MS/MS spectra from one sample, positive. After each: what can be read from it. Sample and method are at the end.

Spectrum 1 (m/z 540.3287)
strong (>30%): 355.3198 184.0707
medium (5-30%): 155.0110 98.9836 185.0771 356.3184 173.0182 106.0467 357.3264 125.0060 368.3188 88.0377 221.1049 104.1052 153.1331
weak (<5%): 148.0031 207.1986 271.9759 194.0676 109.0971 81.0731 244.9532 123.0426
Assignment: Composition C25H51NO9P+; not identified further. Likely class: Glycerophospholipids. Observed at 7.5 min.
Assigned peaks: m/z 98.9836 H4O4P+; m/z 155.0110 C3H8O5P+; m/z 355.3198 C22H43O3+

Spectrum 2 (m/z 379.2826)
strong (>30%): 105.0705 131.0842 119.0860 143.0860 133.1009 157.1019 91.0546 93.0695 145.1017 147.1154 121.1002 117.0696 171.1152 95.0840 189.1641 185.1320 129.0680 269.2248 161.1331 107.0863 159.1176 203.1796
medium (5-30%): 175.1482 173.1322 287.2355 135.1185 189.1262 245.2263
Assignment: C23H39O4+; most likely C23H38O4 as [M+H]+. No structure assigned. Likely class: Glycerolipids. Observed at 7.7 min.
Assigned peaks: m/z 91.0546 C7H7+; m/z 93.0695 C7H9+; m/z 105.0705 C8H9+; m/z 117.0696 C9H9+; m/z 119.0860 C9H11+; m/z 121.1002 C9H13+; m/z 131.0842 C10H11+; m/z 133.1009 C10H13+; m/z 143.0860 C11H11+; m/z 145.1017 C11H13+; m/z 147.1154 C11H15+; m/z 171.1152 C13H15+; m/z 173.1322 C13H17+; m/z 175.1482 C13H19+; m/z 185.1320 C14H17+; m/z 189.1262 C13H17O+; m/z 189.1641 C14H21+; m/z 203.1796 C15H23+; m/z 245.2263 C18H29+; m/z 269.2248 C20H29+; m/z 287.2355 C20H31O+ loss of C3H8O3

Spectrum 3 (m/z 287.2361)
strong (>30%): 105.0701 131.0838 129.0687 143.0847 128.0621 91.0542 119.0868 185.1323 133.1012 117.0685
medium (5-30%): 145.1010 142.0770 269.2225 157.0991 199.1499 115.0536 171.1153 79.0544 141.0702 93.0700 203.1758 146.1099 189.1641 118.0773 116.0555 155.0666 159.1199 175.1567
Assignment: Composition C20H31O+; not identified further. Observed at 7.8 min.
Assigned peaks: m/z 79.0544 C6H7+; m/z 91.0542 C7H7+; m/z 93.0700 C7H9+; m/z 105.0701 C8H9+; m/z 115.0536 C9H7+; m/z 118.0773 C9H10+•; m/z 128.0621 C10H8+•; m/z 129.0687 C10H9+; m/z 133.1012 C10H13+; m/z 141.0702 C11H9+; m/z 142.0770 C11H10+•; m/z 143.0847 C11H11+; m/z 145.1010 C11H13+; m/z 171.1153 C13H15+; m/z 185.1323 C14H17+; m/z 189.1641 C14H21+ loss of C6H10O

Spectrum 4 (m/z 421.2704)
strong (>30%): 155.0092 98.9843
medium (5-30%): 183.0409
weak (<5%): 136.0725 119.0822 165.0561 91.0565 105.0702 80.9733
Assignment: No confident match or formula. Observed at 7.8 min.

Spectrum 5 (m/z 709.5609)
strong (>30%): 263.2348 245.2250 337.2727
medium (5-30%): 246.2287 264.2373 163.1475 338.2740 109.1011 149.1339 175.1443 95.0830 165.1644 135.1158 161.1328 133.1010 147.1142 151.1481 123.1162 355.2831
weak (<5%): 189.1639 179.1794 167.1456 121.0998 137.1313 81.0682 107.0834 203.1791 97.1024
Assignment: Composition C42H77O8+; not identified further. Observed at 7.9 min.
Assigned peaks: m/z 109.1011 C8H13+; m/z 123.1162 C9H15+; m/z 133.1010 C10H13+; m/z 135.1158 C10H15+; m/z 137.1313 C10H17+; m/z 151.1481 C11H19+; m/z 161.1328 C12H17+; m/z 163.1475 C12H19+; m/z 179.1794 C13H23+; m/z 189.1639 C14H21+; m/z 245.2250 C18H29+; m/z 263.2348 C18H31O+; m/z 337.2727 C21H37O3+; m/z 355.2831 C21H39O4+

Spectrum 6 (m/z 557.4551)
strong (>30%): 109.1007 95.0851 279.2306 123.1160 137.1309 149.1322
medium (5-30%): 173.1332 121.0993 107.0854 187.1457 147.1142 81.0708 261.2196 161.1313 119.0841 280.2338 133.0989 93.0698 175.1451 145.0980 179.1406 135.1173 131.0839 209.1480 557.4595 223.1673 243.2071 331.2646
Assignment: Composition C36H61O4+; not identified further. Likely class: Fatty Acyls. Observed at 7.9 min.
Assigned peaks: m/z 93.0698 C7H9+; m/z 95.0851 C7H11+; m/z 107.0854 C8H11+; m/z 109.1007 C8H13+; m/z 123.1160 C9H15+; m/z 135.1173 C10H15+; m/z 149.1322 C11H17+; m/z 161.1313 C12H17+; m/z 223.1673 C14H23O2+; m/z 261.2196 C18H29O+; m/z 279.2306 C18H31O2+; m/z 557.4595 C36H61O4+ (precursor)

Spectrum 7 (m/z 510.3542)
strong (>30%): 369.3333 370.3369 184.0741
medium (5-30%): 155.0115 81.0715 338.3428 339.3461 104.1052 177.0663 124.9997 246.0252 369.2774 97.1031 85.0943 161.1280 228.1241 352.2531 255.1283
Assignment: Composition C25H53NO7P+; not identified further. Likely class: Glycerophospholipids. Observed at 8.0 min.
Assigned peaks: m/z 124.9997 C2H6O4P+; m/z 177.0663 C7H14O3P+; m/z 184.0741 C12H10NO+; m/z 338.3428 C22H44NO+; m/z 369.2774 C18H42O5P+; m/z 369.3333 C23H45O3+

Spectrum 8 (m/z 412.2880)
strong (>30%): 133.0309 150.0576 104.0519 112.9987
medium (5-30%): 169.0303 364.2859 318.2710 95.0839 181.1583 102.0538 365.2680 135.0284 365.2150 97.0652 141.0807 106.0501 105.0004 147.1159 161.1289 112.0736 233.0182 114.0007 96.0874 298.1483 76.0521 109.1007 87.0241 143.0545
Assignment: Tentative: FA 18:2 amide of methionine (C23H41NO3S, [M+H]+). Compound class: N-acyl amide. Observed at 8.0 min.
Assigned peaks: m/z 102.0538 C4H8NO2+; m/z 104.0519 C4H10NS+; m/z 106.0501 C3H8NO3+; m/z 109.1007 C8H13+; m/z 133.0309 C5H9O2S+; m/z 147.1159 C11H15+; m/z 150.0576 C5H12NO2S+

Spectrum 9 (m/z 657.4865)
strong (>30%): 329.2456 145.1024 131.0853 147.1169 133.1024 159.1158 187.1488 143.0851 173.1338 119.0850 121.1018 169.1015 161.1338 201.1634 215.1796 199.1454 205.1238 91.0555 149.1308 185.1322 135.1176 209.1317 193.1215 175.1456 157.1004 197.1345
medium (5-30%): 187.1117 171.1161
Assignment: Composition C44H65O4+; not identified further. Likely class: Fatty Acyls. Observed at 8.1 min.
Assigned peaks: m/z 119.0850 C9H11+; m/z 121.1018 C9H13+; m/z 131.0853 C10H11+; m/z 143.0851 C11H11+; m/z 147.1169 C11H15+; m/z 157.1004 C12H13+; m/z 159.1158 C12H15+; m/z 169.1015 C13H13+; m/z 171.1161 C13H15+; m/z 185.1322 C14H17+; m/z 187.1117 C13H15O+; m/z 187.1488 C14H19+; m/z 193.1215 C12H17O2+; m/z 201.1634 C15H21+; m/z 209.1317 C16H17+; m/z 215.1796 C16H23+; m/z 329.2456 C22H33O2+

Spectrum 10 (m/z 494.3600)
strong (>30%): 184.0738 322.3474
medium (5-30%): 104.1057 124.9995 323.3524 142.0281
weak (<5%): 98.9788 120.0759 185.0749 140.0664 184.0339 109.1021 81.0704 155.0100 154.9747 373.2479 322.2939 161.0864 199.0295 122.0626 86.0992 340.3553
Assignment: C25H53NO6P+; most likely C25H52NO6P as [M+H]+. No structure assigned. Likely class: Glycerophospholipids. Observed at 8.2 min.
Assigned peaks: m/z 104.1057 C5H14NO+; m/z 124.9995 C2H6O4P+; m/z 184.0738 C5H15NO4P+; m/z 322.3474 C22H44N+

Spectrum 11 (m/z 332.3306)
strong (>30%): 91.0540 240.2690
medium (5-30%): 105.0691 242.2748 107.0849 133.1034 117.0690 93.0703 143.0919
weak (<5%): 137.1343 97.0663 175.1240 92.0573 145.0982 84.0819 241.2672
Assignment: Benzyl-dimethyl-tetradecylammonium, CCCCCCCCCCCCCC[N+](C)(C)Cc1ccccc1 or a close isomer (C23H42N, [M]+). Likely class: Benzene and substituted derivatives. Observed at 8.4 min.
Assigned peaks: m/z 91.0540 C7H7+; m/z 93.0703 C7H9+; m/z 105.0691 C8H9+; m/z 107.0849 C8H11+; m/z 117.0690 C9H9+; m/z 240.2690 C16H34N+ loss of C7H8
Ranked candidates for C23H42N [M]+: 0.46 Benzyl-dimethyl-tetradecylammonium, CCCCCCCCCCCCCC[N+](C)(C)Cc1ccccc1; 0.54 something else

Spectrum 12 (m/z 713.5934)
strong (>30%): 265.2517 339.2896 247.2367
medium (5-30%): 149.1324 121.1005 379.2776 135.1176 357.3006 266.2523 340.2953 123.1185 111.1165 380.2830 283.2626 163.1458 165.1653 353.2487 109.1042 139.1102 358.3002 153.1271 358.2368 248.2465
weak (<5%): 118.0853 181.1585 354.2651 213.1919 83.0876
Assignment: Composition C42H81O8+; not identified further. Likely class: Glycerolipids. Observed at 8.4 min.
Assigned peaks: m/z 111.1165 C8H15+; m/z 121.1005 C9H13+; m/z 149.1324 C11H17+; m/z 153.1271 C10H17O+; m/z 181.1585 C12H21O+; m/z 265.2517 C18H33O+; m/z 283.2626 C18H35O2+; m/z 339.2896 C21H39O3+; m/z 353.2487 C24H33O2+; m/z 357.3006 C21H41O4+

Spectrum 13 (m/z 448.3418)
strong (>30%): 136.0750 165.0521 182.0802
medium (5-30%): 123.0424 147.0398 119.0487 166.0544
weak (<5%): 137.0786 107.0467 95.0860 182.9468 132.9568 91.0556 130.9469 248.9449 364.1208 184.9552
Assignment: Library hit: CCCCCCCCCCCCCCCCCC(=O)NC(Cc1ccc(O)cc1)C(=O)O; C27H45NO4; [M+H]+. Chain, branch and double-bond positions are not determined. Observed at 8.4 min.
Assigned peaks: m/z 95.0860 C7H11+; m/z 119.0487 C8H7O+; m/z 136.0750 C8H10NO+; m/z 182.0802 C9H12NO3+

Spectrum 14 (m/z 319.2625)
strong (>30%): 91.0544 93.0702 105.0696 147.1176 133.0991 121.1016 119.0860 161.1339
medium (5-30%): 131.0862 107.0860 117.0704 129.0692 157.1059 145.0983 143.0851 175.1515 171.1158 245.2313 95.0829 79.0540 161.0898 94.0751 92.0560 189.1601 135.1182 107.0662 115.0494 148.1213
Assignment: Composition C21H35O2+; not identified further. Observed at 9.1 min.
Assigned peaks: m/z 79.0540 C6H7+; m/z 91.0544 C7H7+; m/z 93.0702 C7H9+; m/z 105.0696 C8H9+; m/z 107.0860 C8H11+; m/z 117.0704 C9H9+; m/z 119.0860 C9H11+; m/z 121.1016 C9H13+; m/z 129.0692 C10H9+; m/z 131.0862 C10H11+; m/z 143.0851 C11H11+; m/z 171.1158 C13H15+

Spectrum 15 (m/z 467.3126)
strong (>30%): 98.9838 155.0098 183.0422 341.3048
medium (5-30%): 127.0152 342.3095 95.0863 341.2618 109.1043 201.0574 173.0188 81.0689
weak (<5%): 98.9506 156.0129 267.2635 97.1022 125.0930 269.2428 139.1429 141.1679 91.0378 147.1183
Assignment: C23H48O7P+; most likely C23H47O7P as [M+H]+. No structure assigned. Likely class: Glycerophospholipids. Observed at 9.3 min.
Assigned peaks: m/z 81.0689 C6H9+; m/z 95.0863 C7H11+; m/z 98.9838 H4O4P+; m/z 127.0152 C2H8O4P+; m/z 155.0098 C3H8O5P+; m/z 183.0422 C5H12O5P+; m/z 341.3048 C21H41O3+
Ranked candidates for C23H47O7P [M+H]+: 0.20 CCCCCCCCCCCCCCCCCC(=O)OCC(O)COP(=O)(O)OCC (in silico); 0.80 something else

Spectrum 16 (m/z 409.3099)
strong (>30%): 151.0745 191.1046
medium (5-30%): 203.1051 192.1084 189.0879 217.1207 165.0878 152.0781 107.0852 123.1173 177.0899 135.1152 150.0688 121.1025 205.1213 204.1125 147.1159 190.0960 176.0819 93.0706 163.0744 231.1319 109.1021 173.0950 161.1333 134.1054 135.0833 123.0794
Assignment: Composition C28H41O2+; not identified further. Likely class: Prenol lipids. Observed at 9.6 min.
Assigned peaks: m/z 93.0706 C7H9+; m/z 107.0852 C8H11+; m/z 123.0794 C8H11O+; m/z 123.1173 C9H15+; m/z 147.1159 C11H15+; m/z 151.0745 C9H11O2+; m/z 163.0744 C10H11O2+; m/z 173.0950 C12H13O+; m/z 177.0899 C11H13O2+; m/z 203.1051 C13H15O2+; m/z 205.1213 C13H17O2+; m/z 217.1207 C14H17O2+
Ranked candidates for C28H42O3 [M+H-H2O]+: 0.12 13'-Hydroxy-gamma-tocotrienol, CC(=CCCC(C)=CCCC(C)=CCCC1(C)CCc2cc(O)c(C)c(C)c2O1)CO; 0.88 something else

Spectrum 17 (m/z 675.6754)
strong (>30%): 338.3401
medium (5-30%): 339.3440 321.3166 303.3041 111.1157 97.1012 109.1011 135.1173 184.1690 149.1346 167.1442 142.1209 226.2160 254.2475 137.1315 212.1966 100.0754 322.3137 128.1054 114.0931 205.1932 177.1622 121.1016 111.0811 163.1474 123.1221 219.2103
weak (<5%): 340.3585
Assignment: Composition C44H87N2O2+; not identified further. Likely class: Fatty Acyls. Observed at 9.7 min.
Assigned peaks: m/z 97.1012 C7H13+; m/z 100.0754 C5H10NO+; m/z 109.1011 C8H13+; m/z 111.0811 C7H11O+; m/z 111.1157 C8H15+; m/z 121.1016 C9H13+; m/z 135.1173 C10H15+; m/z 137.1315 C10H17+; m/z 163.1474 C12H19+; m/z 177.1622 C13H21+; m/z 184.1690 C11H22NO+; m/z 205.1932 C15H25+; m/z 219.2103 C16H27+; m/z 226.2160 C14H28NO+; m/z 254.2475 C16H32NO+; m/z 303.3041 C22H39+; m/z 338.3401 C22H44NO+; m/z 340.3585 C22H46NO+

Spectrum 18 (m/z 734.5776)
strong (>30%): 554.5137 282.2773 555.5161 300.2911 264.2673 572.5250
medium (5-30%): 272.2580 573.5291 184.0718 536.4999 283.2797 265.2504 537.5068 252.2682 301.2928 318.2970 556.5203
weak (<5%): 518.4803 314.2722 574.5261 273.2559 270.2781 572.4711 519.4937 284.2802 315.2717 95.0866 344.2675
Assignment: C40H80NO10+; most likely C40H79NO10 as [M+H]+. No structure assigned. Likely class: Sphingolipids. Observed at 9.8 min.
Assigned peaks: m/z 184.0718 C9H12O4+•; m/z 252.2682 C17H34N+; m/z 264.2673 C18H34N+; m/z 265.2504 C18H33O+; m/z 272.2580 C16H34NO2+; m/z 282.2773 C18H36NO+; m/z 536.4999 C34H66NO3+; m/z 554.5137 C34H68NO4+; m/z 572.5250 C34H70NO5+

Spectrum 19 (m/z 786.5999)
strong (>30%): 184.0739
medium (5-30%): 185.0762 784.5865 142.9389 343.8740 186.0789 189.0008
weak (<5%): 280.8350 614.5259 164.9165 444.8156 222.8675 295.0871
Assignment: [M+H]+ of PC 36:2, C44H84NO8P (rule-based lipid annotation). Sum composition; the individual chains are not resolved. Observed at 10.9 min.
Assigned peaks: m/z 184.0739 C5H15NO4P+; m/z 614.5259 C36H73NO4P+

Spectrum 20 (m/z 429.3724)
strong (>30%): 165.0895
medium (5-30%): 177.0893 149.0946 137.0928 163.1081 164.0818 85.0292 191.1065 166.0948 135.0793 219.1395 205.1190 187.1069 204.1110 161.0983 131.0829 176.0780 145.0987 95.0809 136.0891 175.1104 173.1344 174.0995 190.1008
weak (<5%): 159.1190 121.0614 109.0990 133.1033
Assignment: Composition C29H49O2+; not identified further. Observed at 11.1 min.
Assigned peaks: m/z 85.0292 C4H5O2+; m/z 135.0793 C9H11O+; m/z 164.0818 C10H12O2+•; m/z 165.0895 C10H13O2+; m/z 175.1104 C12H15O+; m/z 191.1065 C12H15O2+

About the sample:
Organism or sample type: Mus musculus
Mass spectrometer: maXis
Sample: material: duodenum; method: C18 reverse phase, ESI positive, maXis Impact HD; background: antibiotic treated (ampicillin, vancomycin, neomycin, metronidazole); treatment: gavage of Glycocholic acid; health: healthy; extract: methanol-water (7:3)
Study: Antibiotic Mice All Tissue
Tags: Antibiotics, Bile Acids, Mice tissue
Accession: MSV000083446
